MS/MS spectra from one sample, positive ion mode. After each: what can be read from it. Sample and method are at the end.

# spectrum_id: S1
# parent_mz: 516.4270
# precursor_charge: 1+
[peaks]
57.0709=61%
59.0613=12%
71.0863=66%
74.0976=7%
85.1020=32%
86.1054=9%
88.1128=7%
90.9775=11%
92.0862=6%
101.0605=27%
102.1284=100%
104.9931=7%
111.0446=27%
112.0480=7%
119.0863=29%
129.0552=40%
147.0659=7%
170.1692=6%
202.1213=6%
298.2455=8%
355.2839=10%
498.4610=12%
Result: Ion formula C29H58NO6+; adduct and structure open. (p = 0.96). It comes off at 315 s.
Annotated peaks: 147.0659 = C6H11O4+; 129.0552 = C6H9O3+; 119.0863 = C9H11+; 111.0446 = C6H7O2+; 101.0605 = C5H9O2+; 85.1020 = C6H13+; 71.0863 = C5H11+; 57.0709 = C4H9+

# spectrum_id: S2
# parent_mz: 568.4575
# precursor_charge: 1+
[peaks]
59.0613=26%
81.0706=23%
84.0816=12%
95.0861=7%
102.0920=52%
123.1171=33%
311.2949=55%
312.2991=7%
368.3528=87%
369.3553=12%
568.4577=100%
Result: Likely formula C33H61NO6 ([M+H]+, ion C33H62NO6+). Class: Fatty Acyls. (p = 0.95). It comes off at 348 s.
Annotated peaks: 568.4577 = C33H62NO6+ (precursor); 368.3528 = C23H46NO2+; 311.2949 = C20H39O2+; 123.1171 = C9H15+; 102.0920 = C5H12NO+; 95.0861 = C7H11+; 84.0816 = C5H10N+; 81.0706 = C6H9+
Structure candidates for C33H61NO6 [M+H]+, most likely first: CCCCCCCCCCCCCCCCCC(=O)OCCN1C(C)(C)CC(OC(=O)CCC(=O)O)CC1(C)C (in silico) 0.22; something else 0.78

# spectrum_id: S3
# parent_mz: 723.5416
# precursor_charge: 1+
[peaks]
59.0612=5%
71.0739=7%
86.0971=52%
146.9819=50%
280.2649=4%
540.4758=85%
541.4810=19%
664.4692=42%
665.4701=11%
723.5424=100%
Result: Ion formula C39H77N2NaO6P+; adduct and structure open. Class: Sphingolipids. (p = 0.98). It comes off at 342 s.
Annotated peaks: 723.5424 = C39H77N2NaO6P+ (precursor); 664.4692 = C36H68NNaO6P+ loss of C3H9N; 540.4758 = C34H63NNaO2+; 280.2649 = C18H34NO+; 146.9819 = C2H5NaO4P+; 86.0971 = C5H12N+; 59.0612 = C2H7N2+

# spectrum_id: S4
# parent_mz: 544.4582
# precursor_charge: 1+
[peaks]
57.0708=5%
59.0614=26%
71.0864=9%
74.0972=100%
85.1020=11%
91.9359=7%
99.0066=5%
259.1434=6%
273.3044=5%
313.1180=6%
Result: Ion formula C31H62NO6+; adduct and structure open. Class: Glycerolipids. (p = 0.98). It comes off at 354 s.
Annotated peaks: 85.1020 = C6H13+; 71.0864 = C5H11+; 57.0708 = C4H9+

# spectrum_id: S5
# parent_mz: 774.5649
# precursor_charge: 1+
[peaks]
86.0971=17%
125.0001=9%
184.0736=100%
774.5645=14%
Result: Ion formula C42H81NO9P+; adduct and structure open. Class: Glycerophospholipids. (p = 0.95). It comes off at 360 s.
Annotated peaks: 774.5645 = C42H81NO9P+ (precursor); 184.0736 = C5H15NO4P+; 125.0001 = C2H6O4P+; 86.0971 = C5H12N+

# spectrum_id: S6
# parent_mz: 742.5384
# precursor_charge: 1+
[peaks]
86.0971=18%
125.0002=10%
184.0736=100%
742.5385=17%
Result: Ion formula C41H77NO8P+; adduct and structure open. Class: Glycerophospholipids. (p = 1.00). It comes off at 350 s.
Annotated peaks: 742.5385 = C41H77NO8P+ (precursor); 184.0736 = C5H15NO4P+; 125.0002 = C2H6O4P+; 86.0971 = C5H12N+

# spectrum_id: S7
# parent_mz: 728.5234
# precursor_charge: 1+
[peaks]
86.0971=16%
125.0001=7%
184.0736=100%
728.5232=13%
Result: Fragments are those of a phosphatidylcholine. Mass fits PC 32:3, C40H74NO8P, as [M+H]+. It comes off at 312 s.
Annotated peaks: 728.5232 = C40H75NO8P+ (precursor); 184.0736 = C5H15NO4P+; 125.0001 = C2H6O4P+; 86.0971 = C5H12N+

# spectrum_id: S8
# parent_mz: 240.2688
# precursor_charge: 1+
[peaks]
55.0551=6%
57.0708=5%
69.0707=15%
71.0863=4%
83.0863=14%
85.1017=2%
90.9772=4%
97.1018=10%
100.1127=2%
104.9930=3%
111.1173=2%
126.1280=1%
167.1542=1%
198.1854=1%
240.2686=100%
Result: Likely formula C16H33N ([M+H]+, ion C16H34N+). (p = 0.91). It comes off at 300 s.
Annotated peaks: 240.2686 = C16H34N+ (precursor); 126.1280 = C8H16N+; 111.1173 = C8H15+; 100.1127 = C6H14N+; 97.1018 = C7H13+; 85.1017 = C6H13+; 83.0863 = C6H11+; 71.0863 = C5H11+; 69.0707 = C5H9+; 57.0708 = C4H9+; 55.0551 = C4H7+
Structure candidates for C16H33N [M+H]+, most likely first: 2-decyl-6-methylpiperidine, CCCCCCCCCCC1CCCC(C)N1 0.36; hexadec-7-en-1-amine, CCCCCCCCC=CCCCCCCN 0.09; something else 0.55

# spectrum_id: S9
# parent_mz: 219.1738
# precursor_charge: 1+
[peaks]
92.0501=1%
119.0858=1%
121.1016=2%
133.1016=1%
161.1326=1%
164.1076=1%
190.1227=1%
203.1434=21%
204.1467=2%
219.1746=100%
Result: Likely formula C15H22O ([M+H]+, ion C15H23O+). (p = 0.92). It comes off at 285 s.
Annotated peaks: 219.1746 = C15H23O+ (precursor); 203.1434 = C14H19O+ loss of CH4; 161.1326 = C12H17+ loss of C3H6O; 133.1016 = C10H13+ loss of C5H10O; 121.1016 = C9H13+ loss of C6H10O; 119.0858 = C9H11+
Structure candidates for C15H22O [M+H]+, most likely first: 3,5-Di-tert-butylbenzaldehyde, CC(C)(C)c1cc(C=O)cc(C(C)(C)C)c1 0.31; something else 0.69

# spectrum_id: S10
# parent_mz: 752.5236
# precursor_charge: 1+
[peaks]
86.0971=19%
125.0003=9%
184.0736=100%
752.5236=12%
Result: Level 3: PC 34:5 | C42H74NO8P | [M+H]+. Only the total of carbons and double bonds is known. It comes off at 304 s.
Annotated peaks: 752.5236 = C42H75NO8P+ (precursor); 184.0736 = C5H15NO4P+; 125.0003 = C2H6O4P+; 86.0971 = C5H12N+

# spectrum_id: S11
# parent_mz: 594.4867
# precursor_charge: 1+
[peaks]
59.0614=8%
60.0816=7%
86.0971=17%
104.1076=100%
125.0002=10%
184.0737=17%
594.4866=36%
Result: Ion formula C32H69NO6P+; adduct and structure open. Class: Glycerophospholipids. (p = 1.00). It comes off at 363 s.
Annotated peaks: 594.4866 = C32H69NO6P+ (precursor); 184.0737 = C5H15NO4P+; 125.0002 = C2H6O4P+; 104.1076 = C5H14NO+; 86.0971 = C5H12N+; 60.0816 = C3H10N+

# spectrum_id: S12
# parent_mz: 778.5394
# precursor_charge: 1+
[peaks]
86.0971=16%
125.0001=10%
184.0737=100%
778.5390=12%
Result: Fragments are those of a phosphatidylcholine. Mass fits PC 36:6, C44H76NO8P, as [M+H]+. It comes off at 313 s.
Annotated peaks: 778.5390 = C44H77NO8P+ (precursor); 184.0737 = C5H15NO4P+; 125.0001 = C2H6O4P+; 86.0971 = C5H12N+

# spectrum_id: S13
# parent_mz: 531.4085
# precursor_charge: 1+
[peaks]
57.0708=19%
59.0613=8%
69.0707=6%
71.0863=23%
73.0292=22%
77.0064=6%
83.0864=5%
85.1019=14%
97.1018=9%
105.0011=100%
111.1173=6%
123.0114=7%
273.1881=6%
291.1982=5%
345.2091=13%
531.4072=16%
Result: C30H58O5S, [M+H]+: CCCCCCCCCCCCOC(=O)CCSCCC(=O)OCCCCCCC(O)CCCCC or an isomer (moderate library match). The spectrum does not place double bonds or branches. (Organic acids and derivatives / Carboxylic acids and derivatives). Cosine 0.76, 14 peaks. It comes off at 358 s.
Annotated peaks: 531.4072 = C30H59O5S+ (precursor); 291.1982 = C18H27O3+; 123.0114 = C3H7O3S+; 111.1173 = C8H15+; 105.0011 = C3H5O2S+; 97.1018 = C7H13+; 85.1019 = C6H13+; 83.0864 = C6H11+; 77.0064 = C2H5OS+; 73.0292 = C3H5O2+; 71.0863 = C5H11+

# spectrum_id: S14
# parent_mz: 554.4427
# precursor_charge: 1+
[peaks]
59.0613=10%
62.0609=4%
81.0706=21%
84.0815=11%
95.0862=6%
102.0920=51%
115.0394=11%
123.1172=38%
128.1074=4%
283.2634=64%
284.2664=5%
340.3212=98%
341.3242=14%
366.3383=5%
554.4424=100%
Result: Ion formula C32H60NO6+; adduct and structure open. Class: Fatty Acyls. (p = 0.96). It comes off at 324 s.
Annotated peaks: 554.4424 = C32H60NO6+ (precursor); 366.3383 = C23H44NO2+; 340.3212 = C21H42NO2+; 283.2634 = C18H35O2+; 128.1074 = C7H14NO+; 123.1172 = C9H15+; 115.0394 = C5H7O3+; 102.0920 = C5H12NO+; 95.0862 = C7H11+; 84.0815 = C5H10N+; 81.0706 = C6H9+; 62.0609 = C2H8NO+

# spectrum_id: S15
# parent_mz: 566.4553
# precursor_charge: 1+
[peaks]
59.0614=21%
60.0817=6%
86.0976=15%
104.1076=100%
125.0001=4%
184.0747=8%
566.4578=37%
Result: Likely formula C30H64NO6P ([M+H]+, ion C30H65NO6P+). Class: Glycerophospholipids. (p = 0.90). It comes off at 287 s.
Annotated peaks: 566.4578 = C30H65NO6P+ (precursor); 184.0747 = C5H15NO4P+; 125.0001 = C2H6O4P+; 104.1076 = C5H14NO+; 86.0976 = C5H12N+; 60.0817 = C3H10N+

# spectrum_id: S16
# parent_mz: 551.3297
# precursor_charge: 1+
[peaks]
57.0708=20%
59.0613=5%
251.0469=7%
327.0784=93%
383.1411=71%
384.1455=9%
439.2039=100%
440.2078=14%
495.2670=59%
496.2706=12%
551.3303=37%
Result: Ion formula C34H48O4P+; adduct and structure open. Class: Organic phosphoric acids and derivatives. (p = 0.99). It comes off at 306 s.
Annotated peaks: 551.3303 = C34H48O4P+ (precursor); 495.2670 = C30H40O4P+ loss of C4H8; 439.2039 = C26H32O4P+; 383.1411 = C22H24O4P+; 327.0784 = C18H16O4P+; 251.0469 = C12H12O4P+; 57.0708 = C4H9+

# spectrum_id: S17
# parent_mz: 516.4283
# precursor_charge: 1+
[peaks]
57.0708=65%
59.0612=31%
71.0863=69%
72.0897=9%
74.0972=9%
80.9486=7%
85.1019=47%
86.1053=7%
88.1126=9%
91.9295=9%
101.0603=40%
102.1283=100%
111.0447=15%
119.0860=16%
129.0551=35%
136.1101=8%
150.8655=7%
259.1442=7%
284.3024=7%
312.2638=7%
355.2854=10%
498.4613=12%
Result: Ion formula C29H58NO6+; adduct and structure open. (p = 0.96). It comes off at 279 s.
Annotated peaks: 355.2854 = C21H39O4+; 129.0551 = C6H9O3+; 119.0860 = C9H11+; 111.0447 = C6H7O2+; 101.0603 = C5H9O2+; 85.1019 = C6H13+; 71.0863 = C5H11+; 57.0708 = C4H9+

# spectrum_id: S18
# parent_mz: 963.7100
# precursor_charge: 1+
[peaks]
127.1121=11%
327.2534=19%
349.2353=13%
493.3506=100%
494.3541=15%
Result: Ion formula C54H100NaO12+; adduct and structure open. Class: Glycerolipids. (p = 0.99). It comes off at 281 s.
Annotated peaks: 349.2353 = C19H34NaO4+; 127.1121 = C8H15O+

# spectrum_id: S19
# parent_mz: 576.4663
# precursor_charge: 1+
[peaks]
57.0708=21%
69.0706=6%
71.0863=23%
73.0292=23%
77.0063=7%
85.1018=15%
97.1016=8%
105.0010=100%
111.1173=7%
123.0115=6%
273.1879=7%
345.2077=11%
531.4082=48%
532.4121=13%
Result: Likely formula C32H62O5S ([M+NH4]+, ion C32H66NO5S+). Class: Carboxylic acids and derivatives. (p = 0.90). It comes off at 359 s.
Annotated peaks: 531.4082 = C30H59O5S+ loss of C2H7N; 123.0115 = C3H7O3S+; 111.1173 = C8H15+; 105.0010 = C3H5O2S+; 97.1016 = C7H13+; 85.1018 = C6H13+; 77.0063 = C2H5OS+; 73.0292 = C3H5O2+; 71.0863 = C5H11+; 69.0706 = C5H9+; 57.0708 = C4H9+
Structure candidates for C32H62O5S [M+NH4]+, most likely first: CCCCCCCCCCCCCCOC(=O)CCS(=O)CCC(=O)OCCCCCCCCCCCC (in silico) 0.20; something else 0.80

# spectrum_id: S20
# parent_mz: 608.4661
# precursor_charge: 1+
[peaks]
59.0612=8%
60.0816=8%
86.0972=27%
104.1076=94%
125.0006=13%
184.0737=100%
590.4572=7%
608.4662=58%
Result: LPC 24:0, C32H66NO7P, [M+H]+; lysophosphatidylcholine by its class-specific fragments. It comes off at 321 s.
Annotated peaks: 608.4662 = C32H67NO7P+ (precursor); 590.4572 = C32H65NO6P+ loss of H2O; 184.0737 = C5H15NO4P+; 125.0006 = C2H6O4P+; 104.1076 = C5H14NO+; 86.0972 = C5H12N+; 60.0816 = C3H10N+

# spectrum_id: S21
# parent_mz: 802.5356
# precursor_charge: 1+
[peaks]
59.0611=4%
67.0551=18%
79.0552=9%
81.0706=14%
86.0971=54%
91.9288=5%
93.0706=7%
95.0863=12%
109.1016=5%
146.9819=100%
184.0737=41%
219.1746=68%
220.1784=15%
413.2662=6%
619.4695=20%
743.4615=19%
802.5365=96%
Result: [M+Na]+ of PC 36:5, C44H78NO8P. Another ion of the same compound would help confirm this. (p = 0.92). It comes off at 339 s.
Annotated peaks: 802.5365 = C44H78NNaO8P+ (precursor); 219.1746 = C15H23O+; 146.9819 = C2H5NaO4P+; 109.1016 = C8H13+; 95.0863 = C7H11+; 93.0706 = C7H9+; 86.0971 = C5H12N+; 81.0706 = C6H9+; 79.0552 = C6H7+; 67.0551 = C5H7+

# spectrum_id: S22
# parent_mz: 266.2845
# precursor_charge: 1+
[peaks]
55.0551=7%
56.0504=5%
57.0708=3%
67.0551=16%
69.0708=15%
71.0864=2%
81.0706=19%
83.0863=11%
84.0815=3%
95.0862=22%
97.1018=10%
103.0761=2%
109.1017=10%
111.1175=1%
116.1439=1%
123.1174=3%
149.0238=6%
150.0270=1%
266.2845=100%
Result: Ion formula C18H36N+; adduct and structure open. (p = 1.00). It comes off at 308 s.
Annotated peaks: 266.2845 = C18H36N+ (precursor); 123.1174 = C9H15+; 116.1439 = C7H18N+; 111.1175 = C8H15+; 109.1017 = C8H13+; 97.1018 = C7H13+; 95.0862 = C7H11+; 84.0815 = C5H10N+; 83.0863 = C6H11+; 81.0706 = C6H9+; 71.0864 = C5H11+; 69.0708 = C5H9+; 67.0551 = C5H7+; 57.0708 = C4H9+; 56.0504 = C3H6N+; 55.0551 = C4H7+

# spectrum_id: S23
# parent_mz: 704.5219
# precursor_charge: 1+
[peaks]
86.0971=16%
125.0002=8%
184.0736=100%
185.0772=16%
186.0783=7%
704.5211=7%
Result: PC 30:1, C38H74NO8P, [M+H]+; phosphatidylcholine by its class-specific fragments. It comes off at 348 s.
Annotated peaks: 704.5211 = C38H75NO8P+ (precursor); 184.0736 = C5H15NO4P+; 125.0002 = C2H6O4P+; 86.0971 = C5H12N+

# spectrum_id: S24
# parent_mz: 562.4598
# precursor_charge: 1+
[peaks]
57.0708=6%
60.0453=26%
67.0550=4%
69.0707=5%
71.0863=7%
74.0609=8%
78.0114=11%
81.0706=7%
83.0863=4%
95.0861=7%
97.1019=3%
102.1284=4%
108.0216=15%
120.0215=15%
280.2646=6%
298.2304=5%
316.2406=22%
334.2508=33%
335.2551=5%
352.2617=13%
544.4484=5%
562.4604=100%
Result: Formula only (level 4): C31H64NO5P, [M+H]+. It comes off at 348 s.
Annotated peaks: 562.4604 = C31H65NO5P+ (precursor); 352.2617 = C17H39NO4P+; 334.2508 = C17H37NO3P+; 280.2646 = C18H34NO+; 102.1284 = C6H16N+; 97.1019 = C7H13+; 95.0861 = C7H11+; 83.0863 = C6H11+; 81.0706 = C6H9+; 74.0609 = C3H8NO+; 71.0863 = C5H11+; 69.0707 = C5H9+; 67.0550 = C5H7+; 60.0453 = C2H6NO+; 57.0708 = C4H9+

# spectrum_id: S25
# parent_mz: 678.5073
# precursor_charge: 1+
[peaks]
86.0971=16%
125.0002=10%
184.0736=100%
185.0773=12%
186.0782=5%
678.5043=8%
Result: PC 28:0, C36H72NO8P, [M+H]+; phosphatidylcholine by its class-specific fragments. It comes off at 336 s.
Annotated peaks: 678.5043 = C36H73NO8P+ (precursor); 184.0736 = C5H15NO4P+; 125.0002 = C2H6O4P+; 86.0971 = C5H12N+

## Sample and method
Sample origin: Homo sapiens
Run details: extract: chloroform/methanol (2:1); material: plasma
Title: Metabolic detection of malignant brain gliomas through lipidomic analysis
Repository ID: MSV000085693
